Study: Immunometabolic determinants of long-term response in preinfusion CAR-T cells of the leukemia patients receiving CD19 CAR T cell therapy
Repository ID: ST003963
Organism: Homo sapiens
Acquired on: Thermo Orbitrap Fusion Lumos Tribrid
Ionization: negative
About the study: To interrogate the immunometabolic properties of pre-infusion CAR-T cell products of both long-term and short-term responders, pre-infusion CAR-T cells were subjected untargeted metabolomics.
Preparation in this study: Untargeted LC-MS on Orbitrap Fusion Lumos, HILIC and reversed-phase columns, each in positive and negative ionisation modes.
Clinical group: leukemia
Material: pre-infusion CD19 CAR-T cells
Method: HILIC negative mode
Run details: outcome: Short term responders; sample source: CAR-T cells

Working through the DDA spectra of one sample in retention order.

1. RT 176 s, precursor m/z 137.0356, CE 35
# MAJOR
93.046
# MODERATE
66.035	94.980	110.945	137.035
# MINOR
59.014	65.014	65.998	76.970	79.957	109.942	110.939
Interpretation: The ion is C6H5N2O2-.

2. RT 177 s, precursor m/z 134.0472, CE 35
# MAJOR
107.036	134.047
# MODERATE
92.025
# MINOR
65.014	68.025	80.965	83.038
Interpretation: Adenine, Nc1nc[nH]c2ncnc1-2; C5H5N5, [M-H]-. No standard was run.
Candidates for C5H5N5 [M-H]-, with the chance of each: Adenine, Nc1nc[nH]c2ncnc1-2 (0.95); none of these (0.05)

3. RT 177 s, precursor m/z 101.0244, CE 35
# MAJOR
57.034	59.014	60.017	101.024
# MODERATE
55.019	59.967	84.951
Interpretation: The ion is C4H5O3-.

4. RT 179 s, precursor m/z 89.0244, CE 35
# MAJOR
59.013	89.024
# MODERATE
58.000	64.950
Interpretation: C3H5O3-; most likely C3H6O3 as [M-H]-. No structure assigned.
Candidates for C3H6O3 [M-H]-, with the chance of each: 3-hydroxypropionic acid, O=C(O)CCO (0.36); Methoxyacetic acid, COCC(=O)O (0.10); 3-(hydroxymethyl)oxiran-2-ol, OCC1OC1O (0.06); none of these (0.48)

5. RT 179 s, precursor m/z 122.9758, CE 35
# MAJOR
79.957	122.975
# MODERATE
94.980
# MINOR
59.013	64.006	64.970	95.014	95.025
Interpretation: The ion is C2H3O4S-. Class: Organic sulfonic acids and derivatives.

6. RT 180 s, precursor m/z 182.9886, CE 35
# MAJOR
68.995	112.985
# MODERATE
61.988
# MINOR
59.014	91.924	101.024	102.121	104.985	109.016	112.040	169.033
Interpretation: The ion is C3HF6O2-. Class: Organooxygen compounds.

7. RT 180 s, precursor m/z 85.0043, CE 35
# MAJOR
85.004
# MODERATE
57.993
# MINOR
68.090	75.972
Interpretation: C2HN2O2-; most likely C2H2N2O2 as [M-H]-. No structure assigned.
Candidates for C2H2N2O2 [M-H]-, with the chance of each: 1-cyano-N-hydroxyformamide, N#CC(=O)NO (0.14); none of these (0.86)

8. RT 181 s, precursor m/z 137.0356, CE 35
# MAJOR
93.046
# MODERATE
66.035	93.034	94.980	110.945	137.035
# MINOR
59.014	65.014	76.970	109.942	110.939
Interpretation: C6H5N2O2-; most likely C6H6N2O2 as [M-H]-. No structure assigned.
Candidates for C6H6N2O2 [M-H]-, with the chance of each: Urocanic acid, O=C(O)C=Cc1cnc[nH]1 (0.11); 2-aminonicotinic acid, Nc1ncccc1C(=O)O (0.08); none of these (0.81)

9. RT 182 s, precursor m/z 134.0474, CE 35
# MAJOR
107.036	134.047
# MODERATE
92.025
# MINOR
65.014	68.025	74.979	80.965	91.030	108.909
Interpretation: Adenine, Nc1nc[nH]c2ncnc1-2; C5H5N5, [M-H]-. No standard was run.
Candidates for C5H5N5 [M-H]-, with the chance of each: Adenine, Nc1nc[nH]c2ncnc1-2 (0.95); none of these (0.05)

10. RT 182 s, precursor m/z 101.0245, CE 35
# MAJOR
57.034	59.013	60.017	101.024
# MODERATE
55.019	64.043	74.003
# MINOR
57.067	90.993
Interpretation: The ion is C4H5O3-.

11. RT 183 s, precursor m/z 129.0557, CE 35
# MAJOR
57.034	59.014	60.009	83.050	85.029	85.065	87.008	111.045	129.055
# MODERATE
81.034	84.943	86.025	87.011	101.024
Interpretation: The ion is C6H9O3-.

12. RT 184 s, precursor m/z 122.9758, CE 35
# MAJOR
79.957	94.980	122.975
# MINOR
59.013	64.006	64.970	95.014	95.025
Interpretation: The ion is C2H3O4S-.

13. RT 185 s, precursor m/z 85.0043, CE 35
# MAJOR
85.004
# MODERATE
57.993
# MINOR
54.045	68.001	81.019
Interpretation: C2HN2O2-; most likely C2H2N2O2 as [M-H]-. No structure assigned.
Candidates for C2H2N2O2 [M-H]-, with the chance of each: 1-cyano-N-hydroxyformamide, N#CC(=O)NO (0.30); Furoxan, [O-][n+]1ccno1 (0.04); none of these (0.66)

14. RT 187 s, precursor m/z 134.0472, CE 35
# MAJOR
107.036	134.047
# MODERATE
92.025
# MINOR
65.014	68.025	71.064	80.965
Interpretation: Adenine, Nc1nc[nH]c2ncnc1-2; C5H5N5, [M-H]-. No standard was run.
Candidates for C5H5N5 [M-H]-, with the chance of each: Adenine, Nc1nc[nH]c2ncnc1-2 (0.95); none of these (0.05)

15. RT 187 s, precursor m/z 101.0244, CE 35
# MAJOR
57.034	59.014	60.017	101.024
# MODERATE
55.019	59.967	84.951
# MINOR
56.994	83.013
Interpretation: The ion is C4H5O3-.

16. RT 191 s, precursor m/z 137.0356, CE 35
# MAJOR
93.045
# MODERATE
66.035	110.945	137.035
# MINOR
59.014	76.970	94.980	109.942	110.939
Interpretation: The ion is C6H5N2O2-.

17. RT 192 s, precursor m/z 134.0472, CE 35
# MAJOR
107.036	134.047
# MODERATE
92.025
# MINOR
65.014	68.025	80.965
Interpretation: Adenine, Nc1nc[nH]c2ncnc1-2; C5H5N5, [M-H]-. No standard was run.
Candidates for C5H5N5 [M-H]-, with the chance of each: Adenine, Nc1nc[nH]c2ncnc1-2 (0.95); none of these (0.05)

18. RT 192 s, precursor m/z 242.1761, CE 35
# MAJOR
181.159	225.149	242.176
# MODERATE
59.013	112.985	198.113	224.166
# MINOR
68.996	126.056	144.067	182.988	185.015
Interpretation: C13H24NO3-; most likely C13H25NO3 as [M-H]-. No structure assigned.
Candidates for C13H25NO3 [M-H]-, with the chance of each: 13-amino-13-oxotridecanoic acid, NC(=O)CCCCCCCCCCCC(=O)O (in silico) (0.18); none of these (0.82)

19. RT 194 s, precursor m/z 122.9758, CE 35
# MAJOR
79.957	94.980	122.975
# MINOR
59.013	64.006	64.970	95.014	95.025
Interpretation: The ion is C2H3O4S-. Class: Organic sulfonic acids and derivatives.

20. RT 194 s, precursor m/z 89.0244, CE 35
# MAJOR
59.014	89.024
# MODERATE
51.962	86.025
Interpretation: C3H5O3-; most likely C3H6O3 as [M-H]-. No structure assigned.
Candidates for C3H6O3 [M-H]-, with the chance of each: 3-hydroxypropionic acid, O=C(O)CCO (0.36); Methoxyacetic acid, COCC(=O)O (0.11); 3-(hydroxymethyl)oxiran-2-ol, OCC1OC1O (0.08); none of these (0.45)

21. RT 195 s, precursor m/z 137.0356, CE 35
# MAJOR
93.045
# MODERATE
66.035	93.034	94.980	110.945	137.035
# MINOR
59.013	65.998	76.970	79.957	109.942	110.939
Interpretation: The ion is C6H5N2O2-.

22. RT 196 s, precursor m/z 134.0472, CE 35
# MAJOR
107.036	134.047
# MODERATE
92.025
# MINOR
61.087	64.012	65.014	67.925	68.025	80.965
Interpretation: Adenine, Nc1nc[nH]c2ncnc1-2; C5H5N5, [M-H]-. No standard was run.
Candidates for C5H5N5 [M-H]-, with the chance of each: Adenine, Nc1nc[nH]c2ncnc1-2 (0.95); none of these (0.05)

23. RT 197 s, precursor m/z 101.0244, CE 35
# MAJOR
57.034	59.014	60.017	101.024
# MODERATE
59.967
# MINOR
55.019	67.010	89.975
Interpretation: The ion is C4H5O3-.

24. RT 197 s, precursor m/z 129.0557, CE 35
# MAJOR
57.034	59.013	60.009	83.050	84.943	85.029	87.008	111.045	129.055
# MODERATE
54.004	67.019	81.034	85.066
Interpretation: The ion is C6H9O3-.

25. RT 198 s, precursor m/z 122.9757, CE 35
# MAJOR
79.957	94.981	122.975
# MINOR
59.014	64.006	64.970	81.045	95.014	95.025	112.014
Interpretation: The ion is C2H3O4S-.

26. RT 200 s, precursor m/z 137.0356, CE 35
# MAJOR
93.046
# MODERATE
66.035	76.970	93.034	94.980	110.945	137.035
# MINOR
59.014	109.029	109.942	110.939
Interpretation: The ion is C6H5N2O2-.

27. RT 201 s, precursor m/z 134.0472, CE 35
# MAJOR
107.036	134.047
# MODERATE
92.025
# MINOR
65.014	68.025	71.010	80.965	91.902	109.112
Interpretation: Adenine, Nc1nc[nH]c2ncnc1-2; C5H5N5, [M-H]-. No standard was run.
Candidates for C5H5N5 [M-H]-, with the chance of each: Adenine, Nc1nc[nH]c2ncnc1-2 (0.95); none of these (0.05)

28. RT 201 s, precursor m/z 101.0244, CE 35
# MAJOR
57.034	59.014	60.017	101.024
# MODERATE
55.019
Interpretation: The ion is C4H5O3-.

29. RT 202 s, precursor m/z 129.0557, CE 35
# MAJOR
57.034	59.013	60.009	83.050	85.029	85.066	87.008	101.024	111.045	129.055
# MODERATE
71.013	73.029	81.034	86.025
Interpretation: The ion is C6H9O3-.

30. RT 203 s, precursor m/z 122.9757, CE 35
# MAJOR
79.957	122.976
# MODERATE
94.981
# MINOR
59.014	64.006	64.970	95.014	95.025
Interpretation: The ion is C2H3O4S-.
